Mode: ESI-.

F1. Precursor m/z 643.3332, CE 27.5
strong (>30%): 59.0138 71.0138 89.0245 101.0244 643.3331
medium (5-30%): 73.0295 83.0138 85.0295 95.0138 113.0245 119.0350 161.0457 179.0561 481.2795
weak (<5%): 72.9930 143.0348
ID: Ion C32H51O13-, likely [M-H]- of C32H52O13; structure open. (p = 0.98).
Assigned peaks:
- 59.0138 C2H3O2-
- 71.0138 C3H3O2-
- 72.9930 C2HO3-
- 73.0295 C3H5O2-
- 83.0138 C4H3O2-
- 85.0295 C4H5O2-
- 89.0245 C3H5O3-
- 95.0138 C5H3O2-
- 101.0244 C4H5O3-
- 113.0245 C5H5O3-
- 119.0350 C4H7O4-
- 143.0348 C6H7O4-
- 161.0457 C6H9O5-
- 179.0561 C6H11O6-
- 643.3331 precursor

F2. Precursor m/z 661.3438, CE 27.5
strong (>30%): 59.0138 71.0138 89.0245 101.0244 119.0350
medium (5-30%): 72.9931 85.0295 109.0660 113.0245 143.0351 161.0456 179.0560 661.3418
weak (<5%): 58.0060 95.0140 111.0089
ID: Composition C32H53O14-; not identified further. (p = 0.99).
Assigned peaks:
- 59.0138 C2H3O2-
- 71.0138 C3H3O2-
- 72.9931 C2HO3-
- 85.0295 C4H5O2-
- 89.0245 C3H5O3-
- 95.0140 C5H3O2-
- 101.0244 C4H5O3-
- 109.0660 C7H9O-
- 111.0089 C5H3O3-
- 113.0245 C5H5O3-
- 119.0350 C4H7O4-
- 143.0351 C6H7O4-
- 161.0456 C6H9O5-
- 179.0560 C6H11O6-
- 661.3418 precursor

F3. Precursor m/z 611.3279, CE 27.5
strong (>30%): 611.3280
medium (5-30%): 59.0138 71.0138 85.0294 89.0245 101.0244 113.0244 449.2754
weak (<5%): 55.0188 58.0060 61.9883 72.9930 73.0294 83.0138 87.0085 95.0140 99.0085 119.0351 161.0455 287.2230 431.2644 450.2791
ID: Composition C28H51O14-; not identified further. (p = 0.99).
Assigned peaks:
- 55.0188 C3H3O-
- 59.0138 C2H3O2-
- 71.0138 C3H3O2-
- 72.9930 C2HO3-
- 73.0294 C3H5O2-
- 83.0138 C4H3O2-
- 85.0294 C4H5O2-
- 87.0085 C3H3O3-
- 89.0245 C3H5O3-
- 95.0140 C5H3O2-
- 99.0085 C4H3O3-
- 101.0244 C4H5O3-
- 113.0244 C5H5O3-
- 119.0351 C4H7O4-
- 161.0455 C6H9O5-
- 287.2230 C16H31O4-
- 449.2754 C22H41O9-
- 611.3280 precursor

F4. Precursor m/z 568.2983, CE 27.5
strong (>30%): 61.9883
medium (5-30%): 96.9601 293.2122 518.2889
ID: Unknown.

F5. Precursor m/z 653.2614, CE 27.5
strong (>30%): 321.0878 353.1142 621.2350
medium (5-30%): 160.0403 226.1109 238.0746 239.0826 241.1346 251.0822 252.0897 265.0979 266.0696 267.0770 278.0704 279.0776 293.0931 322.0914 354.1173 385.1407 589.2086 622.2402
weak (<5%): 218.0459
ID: No confident match or formula.

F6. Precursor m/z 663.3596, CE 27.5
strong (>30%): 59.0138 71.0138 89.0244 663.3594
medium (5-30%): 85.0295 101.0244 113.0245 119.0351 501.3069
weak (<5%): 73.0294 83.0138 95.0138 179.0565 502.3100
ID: Ion C32H55O14-, likely [M-H]- of C32H56O14; structure open. (p = 0.99).
Assigned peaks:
- 59.0138 C2H3O2-
- 71.0138 C3H3O2-
- 73.0294 C3H5O2-
- 83.0138 C4H3O2-
- 85.0295 C4H5O2-
- 89.0244 C3H5O3-
- 95.0138 C5H3O2-
- 101.0244 C4H5O3-
- 113.0245 C5H5O3-
- 119.0351 C4H7O4-
- 179.0565 C6H11O6-
- 501.3069 C26H45O9-
- 663.3594 precursor

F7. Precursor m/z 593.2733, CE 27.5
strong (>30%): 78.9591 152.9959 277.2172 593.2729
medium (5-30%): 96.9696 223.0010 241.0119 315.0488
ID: lysophosphatidylinositol; LPI 18:3; C27H47O12P; [M-H]-.
Assigned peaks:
- 78.9591 O3P-
- 96.9696 H2O4P-
- 152.9959 C3H6O5P-
- 241.0119 C6H10O8P-
- 277.2172 C18H29O2-
- 315.0488 C9H16O10P-
- 593.2729 precursor

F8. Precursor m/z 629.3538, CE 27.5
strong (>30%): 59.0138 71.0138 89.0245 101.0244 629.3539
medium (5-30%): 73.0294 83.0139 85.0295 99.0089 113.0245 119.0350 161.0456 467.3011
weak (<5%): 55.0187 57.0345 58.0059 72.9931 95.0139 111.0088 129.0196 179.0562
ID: Ion C32H53O12-, likely [M-H]- of C32H54O12; structure open. (p = 0.98).
Assigned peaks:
- 55.0187 C3H3O-
- 57.0345 C3H5O-
- 59.0138 C2H3O2-
- 71.0138 C3H3O2-
- 72.9931 C2HO3-
- 73.0294 C3H5O2-
- 83.0139 C4H3O2-
- 85.0295 C4H5O2-
- 89.0245 C3H5O3-
- 95.0139 C5H3O2-
- 99.0089 C4H3O3-
- 101.0244 C4H5O3-
- 111.0088 C5H3O3-
- 113.0245 C5H5O3-
- 119.0350 C4H7O4-
- 129.0196 C5H5O4-
- 161.0456 C6H9O5-
- 179.0562 C6H11O6-
- 629.3539 precursor

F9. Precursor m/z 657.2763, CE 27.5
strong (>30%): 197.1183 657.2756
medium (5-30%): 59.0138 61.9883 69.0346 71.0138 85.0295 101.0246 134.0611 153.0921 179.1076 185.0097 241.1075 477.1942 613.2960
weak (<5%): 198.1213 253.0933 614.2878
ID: Composition C31H45O15-; not identified further. (p = 0.92).
Assigned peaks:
- 59.0138 C2H3O2-
- 69.0346 C4H5O-
- 71.0138 C3H3O2-
- 85.0295 C4H5O2-
- 101.0246 C4H5O3-
- 153.0921 C9H13O2-
- 179.1076 C11H15O2-
- 185.0097 C7H5O6-
- 197.1183 C11H17O3-
- 253.0933 C9H17O8-
- 477.1942 C28H29O7-
- 657.2756 precursor

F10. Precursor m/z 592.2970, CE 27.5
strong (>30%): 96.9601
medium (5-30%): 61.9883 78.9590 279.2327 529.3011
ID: No confident match or formula.

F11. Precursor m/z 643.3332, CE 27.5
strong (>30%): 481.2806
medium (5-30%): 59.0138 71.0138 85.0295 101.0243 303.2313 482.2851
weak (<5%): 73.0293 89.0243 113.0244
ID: Ion C32H51O13-, likely [M-H]- of C32H52O13; structure open. (p = 0.99).
Assigned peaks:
- 59.0138 C2H3O2-
- 71.0138 C3H3O2-
- 73.0293 C3H5O2-
- 85.0295 C4H5O2-
- 89.0243 C3H5O3-
- 101.0243 C4H5O3-
- 113.0244 C5H5O3-
- 481.2806 C26H41O8-

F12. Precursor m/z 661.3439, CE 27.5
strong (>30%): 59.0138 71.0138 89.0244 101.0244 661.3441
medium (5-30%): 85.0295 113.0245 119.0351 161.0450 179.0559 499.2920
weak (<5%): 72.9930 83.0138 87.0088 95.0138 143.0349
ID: Composition C32H53O14-; not identified further. Likely class: Prenol lipids. (p = 0.99).
Assigned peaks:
- 59.0138 C2H3O2-
- 71.0138 C3H3O2-
- 72.9930 C2HO3-
- 83.0138 C4H3O2-
- 85.0295 C4H5O2-
- 87.0088 C3H3O3-
- 89.0244 C3H5O3-
- 95.0138 C5H3O2-
- 101.0244 C4H5O3-
- 113.0245 C5H5O3-
- 119.0351 C4H7O4-
- 143.0349 C6H7O4-
- 179.0559 C6H11O6-
- 499.2920 C26H43O9-
- 661.3441 precursor

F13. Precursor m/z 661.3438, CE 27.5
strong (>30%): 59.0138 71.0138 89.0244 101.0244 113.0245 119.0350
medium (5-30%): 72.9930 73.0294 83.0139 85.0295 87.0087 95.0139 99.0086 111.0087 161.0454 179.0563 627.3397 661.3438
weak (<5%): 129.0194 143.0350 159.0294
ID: Ion C32H53O14-, likely [M-H]- of C32H54O14; structure open. (p = 0.98).
Assigned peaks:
- 59.0138 C2H3O2-
- 71.0138 C3H3O2-
- 72.9930 C2HO3-
- 73.0294 C3H5O2-
- 83.0139 C4H3O2-
- 85.0295 C4H5O2-
- 87.0087 C3H3O3-
- 89.0244 C3H5O3-
- 95.0139 C5H3O2-
- 99.0086 C4H3O3-
- 101.0244 C4H5O3-
- 111.0087 C5H3O3-
- 113.0245 C5H5O3-
- 119.0350 C4H7O4-
- 129.0194 C5H5O4-
- 143.0350 C6H7O4-
- 159.0294 C6H7O5-
- 161.0454 C6H9O5-
- 179.0563 C6H11O6-
- 661.3438 precursor

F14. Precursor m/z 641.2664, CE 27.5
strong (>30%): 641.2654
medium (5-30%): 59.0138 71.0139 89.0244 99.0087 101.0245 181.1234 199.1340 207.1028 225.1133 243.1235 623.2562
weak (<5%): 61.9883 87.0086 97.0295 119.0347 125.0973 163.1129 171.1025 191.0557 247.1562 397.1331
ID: Composition C27H45O17-; not identified further. (p = 0.99).
Assigned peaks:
- 59.0138 C2H3O2-
- 71.0139 C3H3O2-
- 87.0086 C3H3O3-
- 89.0244 C3H5O3-
- 97.0295 C5H5O2-
- 99.0087 C4H3O3-
- 101.0245 C4H5O3-
- 119.0347 C4H7O4-
- 125.0973 C8H13O-
- 163.1129 C11H15O-
- 171.1025 C9H15O3-
- 181.1234 C11H17O2-
- 191.0557 C7H11O6-
- 199.1340 C11H19O3-
- 207.1028 C12H15O3-
- 225.1133 C12H17O4-
- 247.1562 C12H23O5-
- 623.2562 C27H43O16-
- 641.2654 precursor

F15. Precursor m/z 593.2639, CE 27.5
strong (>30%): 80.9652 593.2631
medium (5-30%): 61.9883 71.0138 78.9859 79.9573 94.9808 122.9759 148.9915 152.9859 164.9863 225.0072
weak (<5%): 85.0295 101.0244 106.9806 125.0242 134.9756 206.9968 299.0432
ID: Composition C27H45O12S-; not identified further. (p = 0.97).
Assigned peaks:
- 71.0138 C3H3O2-
- 78.9859 CH3O2S-
- 80.9652 HO3S-
- 85.0295 C4H5O2-
- 94.9808 CH3O3S-
- 101.0244 C4H5O3-
- 106.9806 C2H3O3S-
- 122.9759 C2H3O4S-
- 125.0242 C6H5O3-
- 134.9756 C3H3O4S-
- 148.9915 C4H5O4S-
- 152.9859 C3H5O5S-
- 164.9863 C4H5O5S-
- 206.9968 C6H7O6S-
- 225.0072 C6H9O7S-
- 593.2631 precursor

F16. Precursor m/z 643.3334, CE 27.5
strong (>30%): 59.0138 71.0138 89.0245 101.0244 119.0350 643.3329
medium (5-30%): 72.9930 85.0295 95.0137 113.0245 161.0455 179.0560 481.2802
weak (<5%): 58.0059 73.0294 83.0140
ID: Ion C32H51O13-, likely [M-H]- of C32H52O13; structure open. (p = 0.98).
Assigned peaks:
- 59.0138 C2H3O2-
- 71.0138 C3H3O2-
- 72.9930 C2HO3-
- 73.0294 C3H5O2-
- 83.0140 C4H3O2-
- 85.0295 C4H5O2-
- 89.0245 C3H5O3-
- 95.0137 C5H3O2-
- 101.0244 C4H5O3-
- 113.0245 C5H5O3-
- 119.0350 C4H7O4-
- 161.0455 C6H9O5-
- 179.0560 C6H11O6-
- 643.3329 precursor

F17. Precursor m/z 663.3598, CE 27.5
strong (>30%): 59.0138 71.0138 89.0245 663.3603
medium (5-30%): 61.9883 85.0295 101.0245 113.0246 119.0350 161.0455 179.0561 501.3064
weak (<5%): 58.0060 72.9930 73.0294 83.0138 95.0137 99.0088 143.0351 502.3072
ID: Composition C32H55O14-; not identified further. (p = 1.00).
Assigned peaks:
- 59.0138 C2H3O2-
- 71.0138 C3H3O2-
- 72.9930 C2HO3-
- 73.0294 C3H5O2-
- 83.0138 C4H3O2-
- 85.0295 C4H5O2-
- 89.0245 C3H5O3-
- 95.0137 C5H3O2-
- 99.0088 C4H3O3-
- 101.0245 C4H5O3-
- 113.0246 C5H5O3-
- 119.0350 C4H7O4-
- 143.0351 C6H7O4-
- 161.0455 C6H9O5-
- 179.0561 C6H11O6-
- 663.3603 precursor

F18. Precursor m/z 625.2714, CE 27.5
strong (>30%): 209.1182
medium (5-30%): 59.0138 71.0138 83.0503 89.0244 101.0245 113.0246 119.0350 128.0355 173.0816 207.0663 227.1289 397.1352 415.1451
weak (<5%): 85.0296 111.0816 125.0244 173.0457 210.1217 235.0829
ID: Composition C27H45O16-; not identified further. (p = 0.98).
Assigned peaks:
- 59.0138 C2H3O2-
- 71.0138 C3H3O2-
- 83.0503 C5H7O-
- 85.0296 C4H5O2-
- 89.0244 C3H5O3-
- 101.0245 C4H5O3-
- 111.0816 C7H11O-
- 113.0246 C5H5O3-
- 119.0350 C4H7O4-
- 125.0244 C6H5O3-
- 173.0457 C7H9O5-
- 173.0816 C8H13O4-
- 207.0663 C11H11O4-
- 209.1182 C12H17O3-
- 227.1289 C12H19O4-
- 235.0829 C9H15O7-
- 397.1352 C15H25O12-

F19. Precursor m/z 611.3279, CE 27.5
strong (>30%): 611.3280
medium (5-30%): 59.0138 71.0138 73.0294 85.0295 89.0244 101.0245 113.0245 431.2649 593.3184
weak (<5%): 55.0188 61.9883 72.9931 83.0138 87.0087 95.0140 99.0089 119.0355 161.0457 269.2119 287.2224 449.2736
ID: Composition C28H51O14-; not identified further. (p = 0.99).
Assigned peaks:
- 55.0188 C3H3O-
- 59.0138 C2H3O2-
- 71.0138 C3H3O2-
- 72.9931 C2HO3-
- 73.0294 C3H5O2-
- 83.0138 C4H3O2-
- 85.0295 C4H5O2-
- 87.0087 C3H3O3-
- 89.0244 C3H5O3-
- 95.0140 C5H3O2-
- 99.0089 C4H3O3-
- 101.0245 C4H5O3-
- 113.0245 C5H5O3-
- 119.0355 C4H7O4-
- 161.0457 C6H9O5-
- 431.2649 C22H39O8-
- 593.3184 C28H49O13-
- 611.3280 precursor

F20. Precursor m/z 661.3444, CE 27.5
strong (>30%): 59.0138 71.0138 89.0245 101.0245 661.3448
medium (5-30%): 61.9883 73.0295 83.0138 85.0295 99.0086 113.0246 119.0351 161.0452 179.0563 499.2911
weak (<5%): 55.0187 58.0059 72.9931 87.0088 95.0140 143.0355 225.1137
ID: Composition C32H53O14-; not identified further. (p = 0.99).
Assigned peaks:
- 55.0187 C3H3O-
- 59.0138 C2H3O2-
- 71.0138 C3H3O2-
- 72.9931 C2HO3-
- 73.0295 C3H5O2-
- 83.0138 C4H3O2-
- 85.0295 C4H5O2-
- 87.0088 C3H3O3-
- 89.0245 C3H5O3-
- 95.0140 C5H3O2-
- 99.0086 C4H3O3-
- 101.0245 C4H5O3-
- 113.0246 C5H5O3-
- 119.0351 C4H7O4-
- 143.0355 C6H7O4-
- 161.0452 C6H9O5-
- 179.0563 C6H11O6-
- 225.1137 C12H17O4-
- 499.2911 C26H43O9-
- 661.3448 precursor

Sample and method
Study organism: Lycium chinense
Mass spectrometer: Q Exactive
Title: Reference metabolome of Lycium chinense, several tissues, redundant spectra removed
